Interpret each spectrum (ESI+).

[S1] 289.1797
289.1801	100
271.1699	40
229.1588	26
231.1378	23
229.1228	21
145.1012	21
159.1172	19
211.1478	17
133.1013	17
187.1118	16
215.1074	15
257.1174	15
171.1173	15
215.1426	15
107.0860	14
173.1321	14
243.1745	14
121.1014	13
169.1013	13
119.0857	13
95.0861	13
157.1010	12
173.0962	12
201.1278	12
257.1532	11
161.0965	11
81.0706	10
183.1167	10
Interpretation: Ion formula C18H25O3+; adduct and structure open. (p = 1.00). Eluted at 599 s.
Assigned peaks: m/z 289.1801 C18H25O3+ precursor; m/z 271.1699 C18H23O2+ (H2O lost); m/z 243.1745 C17H23O+ (CH2O2 lost); m/z 231.1378 C15H19O2+ (C3H6O lost); m/z 229.1588 C16H21O+ (C2H4O2 lost); m/z 229.1228 C15H17O2+ (C3H8O lost); m/z 215.1074 C14H15O2+ (C4H10O lost); m/z 201.1278 C14H17O+ (C4H8O2 lost); m/z 187.1118 C13H15O+; m/z 183.1167 C14H15+; m/z 173.1321 C13H17+; m/z 171.1173 C13H15+; m/z 169.1013 C13H13+; m/z 161.0965 C11H13O+; m/z 159.1172 C12H15+; m/z 133.1013 C10H13+; m/z 121.1014 C9H13+; m/z 119.0857 C9H11+; m/z 107.0860 C8H11+; m/z 95.0861 C7H11+; m/z 81.0706 C6H9+

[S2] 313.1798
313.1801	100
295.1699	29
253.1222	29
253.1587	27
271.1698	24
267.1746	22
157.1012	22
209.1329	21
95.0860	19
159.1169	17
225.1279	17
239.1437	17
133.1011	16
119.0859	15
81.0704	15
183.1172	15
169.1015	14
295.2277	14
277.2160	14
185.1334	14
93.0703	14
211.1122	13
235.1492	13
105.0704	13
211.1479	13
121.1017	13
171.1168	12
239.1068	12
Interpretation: Ion formula C20H25O3+; adduct and structure open. (p = 1.00). Eluted at 597 s.
Assigned peaks: m/z 313.1801 C20H25O3+ precursor; m/z 295.1699 C20H23O2+ (H2O lost); m/z 271.1698 C18H23O2+ (C2H2O lost); m/z 267.1746 C19H23O+ (CH2O2 lost); m/z 253.1587 C18H21O+ (C2H4O2 lost); m/z 239.1437 C17H19O+ (C3H6O2 lost); m/z 239.1068 C16H15O2+ (C4H10O lost); m/z 235.1492 C18H19+ (C2H6O3 lost); m/z 225.1279 C16H17O+ (C4H8O2 lost); m/z 211.1479 C16H19+; m/z 211.1122 C15H15O+; m/z 209.1329 C16H17+; m/z 185.1334 C14H17+; m/z 183.1172 C14H15+; m/z 171.1168 C13H15+; m/z 169.1015 C13H13+; m/z 159.1169 C12H15+; m/z 133.1011 C10H13+; m/z 121.1017 C9H13+; m/z 119.0859 C9H11+; m/z 105.0704 C8H9+; m/z 95.0860 C7H11+; m/z 93.0703 C7H9+; m/z 81.0704 C6H9+

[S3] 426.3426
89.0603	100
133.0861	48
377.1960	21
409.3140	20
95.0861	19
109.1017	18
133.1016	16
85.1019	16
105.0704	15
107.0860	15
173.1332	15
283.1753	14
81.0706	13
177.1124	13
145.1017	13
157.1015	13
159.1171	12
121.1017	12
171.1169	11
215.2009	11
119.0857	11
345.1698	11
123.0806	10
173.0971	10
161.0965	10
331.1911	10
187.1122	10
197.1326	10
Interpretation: Ion C21H48NO7+, likely [M+NH4]+ of C21H44O7; structure open. Class: Organooxygen compounds. (p = 0.93). Eluted at 603 s.
Assigned peaks: m/z 283.1753 C12H27O7+; m/z 215.2009 C13H27O2+; m/z 197.1326 C15H17+; m/z 187.1122 C13H15O+; m/z 177.1124 C8H17O4+; m/z 173.1332 C13H17+; m/z 171.1169 C13H15+; m/z 161.0965 C11H13O+; m/z 159.1171 C12H15+; m/z 133.1016 C10H13+; m/z 133.0861 C6H13O3+; m/z 123.0806 C8H11O+; m/z 121.1017 C9H13+; m/z 119.0857 C9H11+; m/z 109.1017 C8H13+; m/z 107.0860 C8H11+; m/z 105.0704 C8H9+; m/z 95.0861 C7H11+; m/z 89.0603 C4H9O2+; m/z 85.1019 C6H13+; m/z 81.0706 C6H9+
Ranked candidates for C21H44O7 [M+NH4]+: CCCCCCCCCOCCOCCOCCOCCOCCOCCO 0.26; other 0.74

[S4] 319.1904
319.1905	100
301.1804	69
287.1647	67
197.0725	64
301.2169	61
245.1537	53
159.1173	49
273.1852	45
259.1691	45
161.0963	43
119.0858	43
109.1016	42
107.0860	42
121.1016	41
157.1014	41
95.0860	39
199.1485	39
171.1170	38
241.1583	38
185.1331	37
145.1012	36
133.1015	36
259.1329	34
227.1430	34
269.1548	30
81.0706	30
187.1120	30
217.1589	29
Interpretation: Ion formula C19H27O4+; adduct and structure open. (p = 0.99). Eluted at 598 s.
Assigned peaks: m/z 319.1905 C19H27O4+ precursor; m/z 301.1804 C19H25O3+ (H2O lost); m/z 287.1647 C18H23O3+ (CH4O lost); m/z 273.1852 C18H25O2+ (CH2O2 lost); m/z 269.1548 C18H21O2+ (CH6O2 lost); m/z 259.1329 C16H19O3+ (C3H8O lost); m/z 245.1537 C16H21O2+ (C3H6O2 lost); m/z 227.1430 C16H19O+ (C3H8O3 lost); m/z 217.1589 C15H21O+; m/z 199.1485 C15H19+; m/z 187.1120 C13H15O+; m/z 185.1331 C14H17+; m/z 171.1170 C13H15+; m/z 161.0963 C11H13O+; m/z 159.1173 C12H15+; m/z 133.1015 C10H13+; m/z 121.1016 C9H13+; m/z 119.0858 C9H11+; m/z 109.1016 C8H13+; m/z 107.0860 C8H11+; m/z 95.0860 C7H11+; m/z 81.0706 C6H9+

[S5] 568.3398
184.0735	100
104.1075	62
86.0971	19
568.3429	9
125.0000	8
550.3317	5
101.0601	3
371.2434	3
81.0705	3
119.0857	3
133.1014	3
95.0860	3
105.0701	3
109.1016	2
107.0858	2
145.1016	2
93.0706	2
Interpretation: Level 3: LPC 22:6 | C30H50NO7P | [M+H]+. Double-bond position and branching are not determined. Eluted at 602 s.
Assigned peaks: m/z 568.3429 C30H51NO7P+ precursor; m/z 550.3317 C30H49NO6P+ (H2O lost); m/z 184.0735 C5H15NO4P+; m/z 125.0000 C2H6O4P+; m/z 104.1075 C5H14NO+; m/z 86.0971 C5H12N+

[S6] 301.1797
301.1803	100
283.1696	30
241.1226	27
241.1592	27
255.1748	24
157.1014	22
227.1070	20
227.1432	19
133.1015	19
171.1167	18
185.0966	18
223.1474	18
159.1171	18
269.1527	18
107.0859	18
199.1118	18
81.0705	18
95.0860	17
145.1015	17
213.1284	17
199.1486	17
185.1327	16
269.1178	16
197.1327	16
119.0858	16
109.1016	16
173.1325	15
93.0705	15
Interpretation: Ion formula C19H25O3+; adduct and structure open. (p = 1.00). Eluted at 599 s.
Assigned peaks: m/z 301.1803 C19H25O3+ precursor; m/z 283.1696 C19H23O2+ (H2O lost); m/z 255.1748 C18H23O+ (CH2O2 lost); m/z 241.1592 C17H21O+ (C2H4O2 lost); m/z 241.1226 C16H17O2+ (C3H8O lost); m/z 227.1432 C16H19O+ (C3H6O2 lost); m/z 227.1070 C15H15O2+ (C4H10O lost); m/z 213.1284 C15H17O+ (C4H8O2 lost); m/z 199.1486 C15H19+; m/z 199.1118 C14H15O+; m/z 197.1327 C15H17+; m/z 185.1327 C14H17+; m/z 185.0966 C13H13O+; m/z 173.1325 C13H17+; m/z 171.1167 C13H15+; m/z 159.1171 C12H15+; m/z 133.1015 C10H13+; m/z 119.0858 C9H11+; m/z 109.1016 C8H13+; m/z 107.0859 C8H11+; m/z 95.0860 C7H11+; m/z 93.0705 C7H9+; m/z 81.0705 C6H9+

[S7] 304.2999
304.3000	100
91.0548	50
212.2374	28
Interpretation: Benzododecinium, CCCCCCCCCCCC[N+](C)(C)Cc1ccccc1 or a close isomer (C21H38N, [M]+). Class: Benzene and substituted derivatives. (p = 0.97). Eluted at 603 s.
Assigned peaks: m/z 304.3000 C21H38N+ precursor; m/z 212.2374 C14H30N+ (C7H8 lost); m/z 91.0548 C7H7+
Ranked candidates for C21H38N [M]+: Benzododecinium, CCCCCCCCCCCC[N+](C)(C)Cc1ccccc1 0.97; other 0.03

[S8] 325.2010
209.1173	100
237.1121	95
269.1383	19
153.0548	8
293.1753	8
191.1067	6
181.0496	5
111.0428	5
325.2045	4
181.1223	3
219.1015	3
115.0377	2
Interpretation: Ion C18H29O5+, likely [M+H]+ of C18H28O5; structure open. (p = 0.84). Eluted at 604 s.
Assigned peaks: m/z 325.2045 C18H29O5+ precursor; m/z 293.1753 C17H25O4+ (CH4O lost); m/z 269.1383 C14H21O5+ (C4H8 lost); m/z 237.1121 C13H17O4+ (C5H12O lost); m/z 209.1173 C12H17O3+; m/z 191.1067 C12H15O2+; m/z 181.0496 C9H9O4+; m/z 153.0548 C8H9O3+

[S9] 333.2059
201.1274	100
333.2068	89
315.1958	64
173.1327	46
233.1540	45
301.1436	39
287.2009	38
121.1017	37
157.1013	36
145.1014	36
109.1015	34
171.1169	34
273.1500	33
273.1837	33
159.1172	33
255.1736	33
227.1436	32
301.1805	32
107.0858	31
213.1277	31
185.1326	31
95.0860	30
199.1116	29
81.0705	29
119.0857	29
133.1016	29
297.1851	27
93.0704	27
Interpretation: Ion formula C20H29O4+; adduct and structure open. (p = 1.00). Eluted at 605 s.
Assigned peaks: m/z 333.2068 C20H29O4+ precursor; m/z 315.1958 C20H27O3+ (H2O lost); m/z 301.1805 C19H25O3+ (CH4O lost); m/z 297.1851 C20H25O2+ (2 H2O lost); m/z 287.2009 C19H27O2+ (CH2O2 lost); m/z 273.1500 C17H21O3+ (C3H8O lost); m/z 233.1540 C15H21O2+; m/z 227.1436 C16H19O+; m/z 213.1277 C15H17O+; m/z 201.1274 C14H17O+; m/z 199.1116 C14H15O+; m/z 185.1326 C14H17+; m/z 173.1327 C13H17+; m/z 171.1169 C13H15+; m/z 159.1172 C12H15+; m/z 133.1016 C10H13+; m/z 121.1017 C9H13+; m/z 119.0857 C9H11+; m/z 109.1015 C8H13+; m/z 107.0858 C8H11+; m/z 95.0860 C7H11+; m/z 93.0704 C7H9+; m/z 81.0705 C6H9+

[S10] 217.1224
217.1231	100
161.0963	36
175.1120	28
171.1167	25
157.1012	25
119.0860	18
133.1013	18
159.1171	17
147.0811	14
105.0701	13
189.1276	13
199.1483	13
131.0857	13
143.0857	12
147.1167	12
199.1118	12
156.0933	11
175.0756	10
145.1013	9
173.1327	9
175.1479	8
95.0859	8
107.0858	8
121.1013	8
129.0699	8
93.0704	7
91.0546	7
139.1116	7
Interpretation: Ion formula C14H17O2+; adduct and structure open. (p = 1.00). Eluted at 604 s.
Assigned peaks: m/z 217.1231 C14H17O2+ precursor; m/z 199.1118 C14H15O+ (H2O lost); m/z 189.1276 C13H17O+ (CO lost); m/z 175.1120 C12H15O+ (C2H2O lost); m/z 175.0756 C11H11O2+ (C3H6 lost); m/z 173.1327 C13H17+ (CO2 lost); m/z 171.1167 C13H15+ (CH2O2 lost); m/z 161.0963 C11H13O+ (C3H4O lost); m/z 159.1171 C12H15+ (C2H2O2 lost); m/z 156.0933 C12H12+•; m/z 147.1167 C11H15+ (C3H2O2 lost); m/z 147.0811 C10H11O+ (C4H6O lost); m/z 143.0857 C11H11+ (C3H6O2 lost); m/z 133.1013 C10H13+ (C4H4O2 lost); m/z 131.0857 C10H11+ (C4H6O2 lost); m/z 129.0699 C10H9+ (C4H8O2 lost); m/z 121.1013 C9H13+ (C5H4O2 lost); m/z 119.0860 C9H11+ (C5H6O2 lost); m/z 107.0858 C8H11+; m/z 105.0701 C8H9+; m/z 95.0859 C7H11+; m/z 93.0704 C7H9+; m/z 91.0546 C7H7+

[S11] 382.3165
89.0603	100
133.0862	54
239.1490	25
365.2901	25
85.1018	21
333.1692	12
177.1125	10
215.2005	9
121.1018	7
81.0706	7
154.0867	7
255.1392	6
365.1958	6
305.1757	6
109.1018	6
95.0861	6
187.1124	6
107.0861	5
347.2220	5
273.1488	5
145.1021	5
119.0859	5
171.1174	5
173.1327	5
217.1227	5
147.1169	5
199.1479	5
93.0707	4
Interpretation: Ion C19H44NO6+, likely [M+NH4]+ of C19H40O6; structure open. Class: Organooxygen compounds. (p = 0.91). Eluted at 602 s.
Assigned peaks: m/z 365.2901 C19H41O6+ (NH3 lost); m/z 239.1490 C10H23O6+; m/z 199.1479 C15H19+; m/z 177.1125 C8H17O4+; m/z 173.1327 C13H17+; m/z 171.1174 C13H15+; m/z 154.0867 C8H12NO2+; m/z 147.1169 C11H15+; m/z 133.0862 C6H13O3+; m/z 121.1018 C9H13+; m/z 119.0859 C9H11+; m/z 109.1018 C8H13+; m/z 107.0861 C8H11+; m/z 95.0861 C7H11+; m/z 93.0707 C7H9+; m/z 89.0603 C4H9O2+; m/z 85.1018 C6H13+; m/z 81.0706 C6H9+
Ranked candidates for C19H40O6 [M+NH4]+: 3,6,9,12,15-Pentaoxatetracosan-1-ol, CCCCCCCCCOCCOCCOCCOCCOCCO 0.30; CC(C)CCCCCCOCCOCCOCCOCCOCCO 0.05; CCCCCC(C)CCOCCOCCOCCOCCOCCO 0.03; other 0.62

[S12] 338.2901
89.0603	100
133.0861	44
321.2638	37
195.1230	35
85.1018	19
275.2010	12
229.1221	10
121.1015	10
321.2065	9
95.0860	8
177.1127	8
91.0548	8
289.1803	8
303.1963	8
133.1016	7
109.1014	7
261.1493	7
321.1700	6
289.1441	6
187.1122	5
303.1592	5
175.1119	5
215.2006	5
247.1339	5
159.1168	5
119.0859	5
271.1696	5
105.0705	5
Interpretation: Ion C17H40NO5+, likely [M+NH4]+ of C17H36O5; structure open. Class: Organooxygen compounds. (p = 0.93). Eluted at 602 s.
Assigned peaks: m/z 321.2638 C17H37O5+ (NH3 lost); m/z 195.1230 C8H19O5+; m/z 159.1168 C12H15+; m/z 133.1016 C10H13+; m/z 121.1015 C9H13+; m/z 119.0859 C9H11+; m/z 109.1014 C8H13+; m/z 105.0705 C8H9+; m/z 95.0860 C7H11+; m/z 91.0548 C7H7+; m/z 85.1018 C6H13+
Ranked candidates for C17H36O5 [M+NH4]+: 2-[2-[2-(2-nonoxyethoxy)ethoxy]ethoxy]ethanol, CCCCCCCCCOCCOCCOCCOCCO 0.34; 2-[2-[2-[2-(7-methyloctoxy)ethoxy]ethoxy]ethoxy]ethanol, CC(C)CCCCCCOCCOCCOCCOCCO 0.06; other 0.60

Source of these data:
Source given for the study: environmental samples
MS platform: Q Exactive
Study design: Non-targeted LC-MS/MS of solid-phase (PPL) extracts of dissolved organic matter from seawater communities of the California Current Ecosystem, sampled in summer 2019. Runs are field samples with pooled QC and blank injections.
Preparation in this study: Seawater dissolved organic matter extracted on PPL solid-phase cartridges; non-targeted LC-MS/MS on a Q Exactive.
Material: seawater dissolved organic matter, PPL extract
Extract: PPL solid-phase extraction
Setting: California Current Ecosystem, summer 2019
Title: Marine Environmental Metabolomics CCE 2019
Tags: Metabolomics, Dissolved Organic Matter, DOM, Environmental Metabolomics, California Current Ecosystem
